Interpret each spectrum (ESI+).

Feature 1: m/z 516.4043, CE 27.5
62.061 Th / 5 "C2H8NO+"
67.055 Th / 7 "C5H7+"
69.070 Th / 5 "C5H9+"
79.055 Th / 5 "C6H7+"
81.070 Th / 13 "C6H9+"
91.055 Th / 5 "C7H7+"
93.070 Th / 11 "C7H9+"
95.086 Th / 20 "C7H11+"
105.070 Th / 13 "C8H9+"
107.086 Th / 18 "C8H11+"
109.101 Th / 10 "C8H13+"
119.086 Th / 23 "C9H11+"
121.101 Th / 11 "C9H13+"
123.117 Th / 5 "C9H15+"
131.085 Th / 6 "C10H11+"
133.101 Th / 16 "C10H13+"
135.117 Th / 10 "C10H15+"
145.101 Th / 10 "C11H13+"
147.117 Th / 12 "C11H15+"
149.132 Th / 5 "C11H17+"
159.117 Th / 9 "C12H15+"
161.132 Th / 6 "C12H17+"
163.148 Th / 4 "C12H19+"
173.132 Th / 5 "C13H17+"
175.148 Th / 7 "C13H19+"
187.148 Th / 11 "C14H19+"
189.163 Th / 13 "C14H21+"
191.179 Th / 6 "C14H23+"
201.163 Th / 11 "C15H21+"
203.179 Th / 14 "C15H23+"
278.211 Th / 4 "C17H28NO2+"
290.211 Th / 6 "C18H28NO2+"
409.346 Th / 8 "C29H45O+"
480.384 Th / 5 "C32H50NO2+"
498.393 Th / 17 "C32H52NO3+"
516.404 Th / 100 "C32H54NO4+ (precursor)"
ID: Likely formula C32H53NO4 ([M+H]+, ion C32H54NO4+). Likely class: Prenol lipids.

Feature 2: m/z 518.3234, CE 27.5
60.082 Th / 18 "C3H10N+"
71.074 Th / 7
86.097 Th / 50 "C5H12N+"
98.984 Th / 4 "H4O4P+"
104.107 Th / 98 "C5H14NO+"
125.000 Th / 29 "C2H6O4P+"
184.073 Th / 100 "C5H15NO4P+"
500.313 Th / 7 "C26H47NO6P+"
518.323 Th / 21 "C26H49NO7P+ (precursor)"
ID: LPC 18:3, C26H48NO7P, [M+H]+; lysophosphatidylcholine by its class-specific fragments.

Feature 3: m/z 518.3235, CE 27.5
60.082 Th / 7 "C3H10N+"
86.097 Th / 31 "C5H12N+"
98.984 Th / 3
125.000 Th / 23 "C2H6O4P+"
184.073 Th / 100 "C5H15NO4P+"
ID: lysophosphatidylcholine; LPC 18:3; C26H48NO7P; [M+H]+.

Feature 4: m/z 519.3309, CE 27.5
79.055 Th / 18
81.070 Th / 23 "C6H9+"
91.054 Th / 23
93.070 Th / 31 "C7H9+"
95.086 Th / 25 "C7H11+"
99.081 Th / 18
105.070 Th / 60 "C8H9+"
107.086 Th / 53 "C8H11+"
119.086 Th / 100 "C9H11+"
121.101 Th / 22 "C9H13+"
131.085 Th / 53 "C10H11+"
133.101 Th / 48 "C10H13+"
135.117 Th / 23 "C10H15+"
137.060 Th / 16
143.085 Th / 17
145.101 Th / 54 "C11H13+"
147.116 Th / 48 "C11H15+"
157.101 Th / 25 "C12H13+"
159.116 Th / 30 "C12H15+"
161.132 Th / 20 "C12H17+"
171.116 Th / 18 "C13H15+"
173.132 Th / 46 "C13H17+"
175.148 Th / 51 "C13H19+"
185.132 Th / 23 "C14H17+"
187.148 Th / 71 "C14H19+"
189.127 Th / 15 "C13H17O+"
191.143 Th / 26 "C13H19O+"
199.147 Th / 21 "C15H19+"
201.163 Th / 62 "C15H21+"
219.174 Th / 15 "C15H23O+"
235.132 Th / 14 "C14H19O3+"
391.298 Th / 17
409.310 Th / 20 "C28H41O2+"
419.297 Th / 17
437.305 Th / 34 "C29H41O3+"
455.315 Th / 31 "C29H43O4+"
ID: Level 3: related to the [M+H]+ ion of ilexgeninA, CC1CCC2(C(=O)O)CCC3(C)C(=CCC4C5(C)CCC(O)C(C)(C(=O)O)C5CCC43C)C2C1(C)O, with +O (+15.9949 Da). Ion C30H47O7+, neutral C30H46O7. The formula is firmer than the structure.

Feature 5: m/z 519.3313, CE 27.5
79.055 Th / 8 "C6H7+"
81.070 Th / 13 "C6H9+"
91.055 Th / 11 "C7H7+"
93.070 Th / 14 "C7H9+"
95.086 Th / 14 "C7H11+"
99.081 Th / 8 "C6H11O+"
105.070 Th / 41 "C8H9+"
107.086 Th / 16 "C8H11+"
117.070 Th / 10 "C9H9+"
119.086 Th / 34 "C9H11+"
121.101 Th / 10 "C9H13+"
131.086 Th / 52 "C10H11+"
133.101 Th / 13 "C10H13+"
137.060 Th / 13 "C8H9O2+"
143.085 Th / 10 "C11H11+"
145.101 Th / 30 "C11H13+"
147.080 Th / 14 "C10H11O+"
147.117 Th / 11 "C11H15+"
149.060 Th / 21 "C9H9O2+"
157.101 Th / 11 "C12H13+"
159.117 Th / 20 "C12H15+"
163.148 Th / 18 "C12H19+"
173.132 Th / 100 "C13H17+"
175.148 Th / 19 "C13H19+"
185.132 Th / 12 "C14H17+"
187.148 Th / 11 "C14H19+"
191.143 Th / 75 "C13H19O+"
201.127 Th / 9 "C14H17O+"
203.143 Th / 60 "C14H19O+"
219.138 Th / 31 "C14H19O2+"
221.153 Th / 60 "C14H21O2+"
239.164 Th / 11 "C14H23O3+"
437.305 Th / 11 "C29H41O3+"
455.315 Th / 14 "C29H43O4+"
473.326 Th / 61 "C29H45O5+"
519.332 Th / 12 "C30H47O7+ (precursor)"
ID: Composition C30H47O7+; not identified further.
Chance of each structure for C30H46O7 [M+H]+: 0.08 CC1(C)CCC2(C(=O)O)CCC3(C)C(=CCC4C5(C)CC(O)C(O)C(C)(C(=O)O)C5CCC43C)C2C1O; 0.06 Corosin, CC1CCC2(C(=O)O)CCC3(C)C(=CCC4C5(C)CC(O)C(O)C(C)(C(=O)O)C5CCC43C)C2C1(C)O; 0.86 other

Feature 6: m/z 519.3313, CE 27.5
81.070 Th / 24 "C6H9+"
85.029 Th / 21 "C4H5O2+"
91.054 Th / 18 "C7H7+"
93.070 Th / 23 "C7H9+"
95.086 Th / 21 "C7H11+"
105.070 Th / 32 "C8H9+"
107.086 Th / 24 "C8H11+"
117.070 Th / 14 "C9H9+"
119.086 Th / 57 "C9H11+"
121.101 Th / 21 "C9H13+"
131.085 Th / 23 "C10H11+"
133.101 Th / 24 "C10H13+"
137.060 Th / 100 "C8H9O2+"
145.101 Th / 30 "C11H13+"
157.101 Th / 15 "C12H13+"
159.116 Th / 22 "C12H15+"
161.096 Th / 14 "C11H13O+"
173.133 Th / 25 "C13H17+"
175.148 Th / 23 "C13H19+"
185.133 Th / 15 "C14H17+"
187.148 Th / 27 "C14H19+"
191.143 Th / 14 "C13H19O+"
201.163 Th / 17 "C15H21+"
203.143 Th / 16 "C14H19O+"
261.090 Th / 15
277.086 Th / 15 "C18H13O3+"
289.085 Th / 23
307.096 Th / 34
309.110 Th / 15
321.112 Th / 38
327.122 Th / 35
339.122 Th / 31
357.133 Th / 21
455.317 Th / 15 "C29H43O4+"
473.325 Th / 19 "C29H45O5+"
519.332 Th / 60 "C30H47O7+ (precursor)"
ID: Likely formula C30H46O7 ([M+H]+, ion C30H47O7+).
Chance of each structure for C30H46O7 [M+H]+: 0.08 Corosin, CC1CCC2(C(=O)O)CCC3(C)C(=CCC4C5(C)CC(O)C(O)C(C)(C(=O)O)C5CCC43C)C2C1(C)O; 0.06 CC1(C)CCC2(C(=O)O)CCC3(C)C(=CCC4C5(C)CC(O)C(O)C(C)(C(=O)O)C5CCC43C)C2C1O; 0.86 other

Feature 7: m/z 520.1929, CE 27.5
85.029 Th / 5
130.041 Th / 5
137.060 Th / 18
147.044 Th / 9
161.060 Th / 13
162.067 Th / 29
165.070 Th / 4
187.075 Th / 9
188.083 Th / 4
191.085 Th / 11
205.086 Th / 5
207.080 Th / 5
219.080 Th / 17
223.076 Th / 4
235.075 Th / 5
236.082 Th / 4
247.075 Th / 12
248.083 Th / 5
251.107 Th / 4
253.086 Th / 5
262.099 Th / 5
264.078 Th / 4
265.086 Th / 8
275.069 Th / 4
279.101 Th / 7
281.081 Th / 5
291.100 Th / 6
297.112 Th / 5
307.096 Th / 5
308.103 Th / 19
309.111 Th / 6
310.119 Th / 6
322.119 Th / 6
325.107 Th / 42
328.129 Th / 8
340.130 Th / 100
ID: Unassigned.

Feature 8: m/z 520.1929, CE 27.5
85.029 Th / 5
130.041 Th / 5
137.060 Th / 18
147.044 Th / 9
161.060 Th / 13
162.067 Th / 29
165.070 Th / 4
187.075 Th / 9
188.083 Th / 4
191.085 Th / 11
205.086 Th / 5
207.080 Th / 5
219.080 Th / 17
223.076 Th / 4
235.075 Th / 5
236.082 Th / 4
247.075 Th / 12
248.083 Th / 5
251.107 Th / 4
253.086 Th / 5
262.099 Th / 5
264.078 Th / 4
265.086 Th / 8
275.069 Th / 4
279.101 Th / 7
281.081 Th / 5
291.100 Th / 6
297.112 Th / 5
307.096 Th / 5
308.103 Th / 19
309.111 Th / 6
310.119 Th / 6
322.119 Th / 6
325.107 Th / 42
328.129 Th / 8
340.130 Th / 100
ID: No annotation.

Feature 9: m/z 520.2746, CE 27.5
55.055 Th / 9 "C4H7+"
67.055 Th / 14 "C5H7+"
69.070 Th / 8 "C5H9+"
75.045 Th / 10 "C3H7O2+"
79.055 Th / 25 "C6H7+"
81.071 Th / 100 "C6H9+"
85.029 Th / 7 "C4H5O2+"
85.065 Th / 13 "C5H9O+"
91.054 Th / 22 "C7H7+"
93.070 Th / 33 "C7H9+"
95.086 Th / 34 "C7H11+"
97.065 Th / 5 "C6H9O+"
105.070 Th / 80 "C8H9+"
107.086 Th / 85 "C8H11+"
109.101 Th / 24 "C8H13+"
117.070 Th / 7 "C9H9+"
119.086 Th / 43 "C9H11+"
121.101 Th / 27 "C9H13+"
127.039 Th / 7 "C6H7O3+"
130.077 Th / 5
131.086 Th / 25 "C10H11+"
133.101 Th / 14 "C10H13+"
135.117 Th / 11 "C10H15+"
137.059 Th / 7 "C8H9O2+"
143.085 Th / 5 "C11H11+"
145.101 Th / 97 "C11H13+"
147.044 Th / 5 "C9H7O2+"
159.117 Th / 37 "C12H15+"
161.132 Th / 79 "C12H17+"
163.148 Th / 83 "C12H19+"
173.132 Th / 8 "C13H17+"
175.147 Th / 5 "C13H19+"
179.143 Th / 13 "C12H19O+"
201.164 Th / 38 "C15H21+"
219.174 Th / 21 "C15H23O+"
237.185 Th / 6 "C15H25O2+"
ID: Likely formula C24H38O11 ([M+NH4]+, ion C24H42NO11+).

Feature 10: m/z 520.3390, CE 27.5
60.082 Th / 17 "C3H10N+"
67.055 Th / 4
71.074 Th / 7
86.097 Th / 51 "C5H12N+"
98.984 Th / 4 "H4O4P+"
104.107 Th / 93 "C5H14NO+"
125.000 Th / 28 "C2H6O4P+"
184.073 Th / 100 "C5H15NO4P+"
502.328 Th / 8 "C26H49NO6P+"
520.339 Th / 22 "C26H51NO7P+ (precursor)"
ID: lysophosphatidylcholine; LPC 18:2; C26H50NO7P; [M+H]+.

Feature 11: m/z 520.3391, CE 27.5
60.082 Th / 6 "C3H10N+"
86.097 Th / 31 "C5H12N+"
104.107 Th / 3
125.000 Th / 22 "C2H6O4P+"
184.073 Th / 100 "C5H15NO4P+"
ID: Lipid: LPC 18:2 (C26H50NO7P, [M+H]+). Double-bond position and branching are not determined.

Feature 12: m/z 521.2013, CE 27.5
103.055 Th / 51 "C8H7+"
131.049 Th / 100 "C9H7O+"
137.060 Th / 16 "C8H9O2+"
147.044 Th / 3
163.075 Th / 34 "C10H11O2+"
ID: Composition C26H33O11+; not identified further.

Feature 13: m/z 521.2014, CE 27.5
103.055 Th / 57 "C8H7+"
105.070 Th / 4 "C8H9+"
131.049 Th / 100 "C9H7O+"
137.059 Th / 5 "C8H9O2+"
161.059 Th / 9 "C10H9O2+"
163.075 Th / 25 "C10H11O2+"
ID: Composition C26H33O11+; not identified further.

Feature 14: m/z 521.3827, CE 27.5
55.019 Th / 8 "C3H3O+"
55.055 Th / 29 "C4H7+"
57.071 Th / 48 "C4H9+"
67.055 Th / 31 "C5H7+"
69.071 Th / 15 "C5H9+"
71.086 Th / 32 "C5H11+"
79.055 Th / 22 "C6H7+"
81.034 Th / 13 "C5H5O+"
81.070 Th / 38 "C6H9+"
83.013 Th / 6 "C4H3O2+"
83.050 Th / 10 "C5H7O+"
83.086 Th / 25 "C6H11+"
85.102 Th / 15 "C6H13+"
91.055 Th / 16 "C7H7+"
93.070 Th / 22 "C7H9+"
95.049 Th / 9 "C6H7O+"
95.086 Th / 37 "C7H11+"
97.065 Th / 5 "C6H9O+"
97.101 Th / 10 "C7H13+"
105.070 Th / 11 "C8H9+"
107.049 Th / 8 "C7H7O+"
107.086 Th / 13 "C8H11+"
109.101 Th / 14 "C8H13+"
117.070 Th / 8 "C9H9+"
119.086 Th / 8 "C9H11+"
121.101 Th / 8 "C9H13+"
123.081 Th / 6 "C8H11O+"
123.117 Th / 7 "C9H15+"
135.117 Th / 12 "C10H15+"
145.101 Th / 13 "C11H13+"
163.112 Th / 27 "C11H15O+"
181.122 Th / 5 "C11H17O2+"
209.117 Th / 9 "C12H17O3+"
227.128 Th / 8 "C12H19O4+"
239.236 Th / 11 "C16H31O+"
521.383 Th / 100 "C31H53O6+ (precursor)"
ID: Composition C31H53O6+; not identified further.

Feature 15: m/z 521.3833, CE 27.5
55.055 Th / 33 "C4H7+"
57.034 Th / 8 "C3H5O+"
57.071 Th / 8 "C4H9+"
67.055 Th / 49 "C5H7+"
69.071 Th / 36 "C5H9+"
79.055 Th / 32 "C6H7+"
81.034 Th / 44 "C5H5O+"
81.070 Th / 53 "C6H9+"
83.050 Th / 9 "C5H7O+"
83.086 Th / 40 "C6H11+"
85.029 Th / 20 "C4H5O2+"
91.055 Th / 24 "C7H7+"
93.070 Th / 25 "C7H9+"
95.050 Th / 23 "C6H7O+"
95.086 Th / 33 "C7H11+"
97.102 Th / 13 "C7H13+"
105.070 Th / 18 "C8H9+"
107.086 Th / 13 "C8H11+"
109.102 Th / 10 "C8H13+"
111.081 Th / 9 "C7H11O+"
119.086 Th / 15 "C9H11+"
121.101 Th / 23 "C9H13+"
123.117 Th / 8 "C9H15+"
131.085 Th / 8 "C10H11+"
135.117 Th / 13 "C10H15+"
147.117 Th / 11 "C11H15+"
157.101 Th / 9 "C12H13+"
172.952 Th / 18
175.112 Th / 12 "C12H15O+"
190.963 Th / 9
193.122 Th / 50 "C12H17O2+"
210.977 Th / 8
211.133 Th / 48 "C12H19O3+"
228.979 Th / 7
237.221 Th / 9 "C16H29O+"
521.384 Th / 100 "C31H53O6+ (precursor)"
ID: Composition C31H53O6+; not identified further.

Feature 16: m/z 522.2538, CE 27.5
57.034 Th / 8 "C3H5O+"
69.034 Th / 27 "C4H5O+"
75.045 Th / 13 "C3H7O2+"
79.055 Th / 16 "C6H7+"
81.034 Th / 6 "C5H5O+"
81.070 Th / 35 "C6H9+"
85.029 Th / 27 "C4H5O2+"
87.045 Th / 12 "C4H7O2+"
91.055 Th / 7 "C7H7+"
93.070 Th / 70 "C7H9+"
95.050 Th / 9 "C6H7O+"
95.086 Th / 8 "C7H11+"
97.029 Th / 36 "C5H5O2+"
105.070 Th / 9 "C8H9+"
107.086 Th / 13 "C8H11+"
111.081 Th / 8 "C7H11O+"
112.076 Th / 6
115.039 Th / 31 "C5H7O3+"
116.070 Th / 10
119.086 Th / 9 "C9H11+"
121.101 Th / 100 "C9H13+"
123.117 Th / 6 "C9H15+"
124.075 Th / 23
133.050 Th / 23 "C5H9O4+"
136.112 Th / 8
139.111 Th / 29 "C9H15O+"
145.049 Th / 8 "C6H9O4+"
149.096 Th / 16 "C10H13O+"
163.039 Th / 10 "C9H7O3+"
167.106 Th / 69 "C10H15O2+"
191.107 Th / 6 "C12H15O2+"
210.148 Th / 48 "C12H20NO2+"
228.159 Th / 18 "C12H22NO3+"
281.137 Th / 9
390.210 Th / 9
522.252 Th / 7 "C23H40NO12+ (precursor)"
ID: Ion formula probably C23H40NO12+.

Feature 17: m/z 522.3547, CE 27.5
60.082 Th / 6 "C3H10N+"
86.097 Th / 33 "C5H12N+"
104.107 Th / 3
125.000 Th / 22 "C2H6O4P+"
184.073 Th / 100 "C5H15NO4P+"
ID: LPC 18:1, C26H52NO7P, [M+H]+; lysophosphatidylcholine by its class-specific fragments.

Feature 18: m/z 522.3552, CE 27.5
60.082 Th / 18 "C3H10N+"
71.074 Th / 8
86.097 Th / 52 "C5H12N+"
98.984 Th / 4 "H4O4P+"
104.107 Th / 100 "C5H14NO+"
125.000 Th / 30 "C2H6O4P+"
184.073 Th / 100 "C5H15NO4P+"
504.344 Th / 9 "C26H51NO6P+"
522.354 Th / 26 "C26H53NO7P+ (precursor)"
ID: Fragments are those of a lysophosphatidylcholine. Mass fits LPC 18:1, C26H52NO7P, as [M+H]+. Double-bond position and branching are not determined.

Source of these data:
Species named by the depositors: Catalpa ovata
Mass spectrometer: Q Exactive
Study: Reference metabolome of Catalpa ovata, several tissues, redundant spectra removed
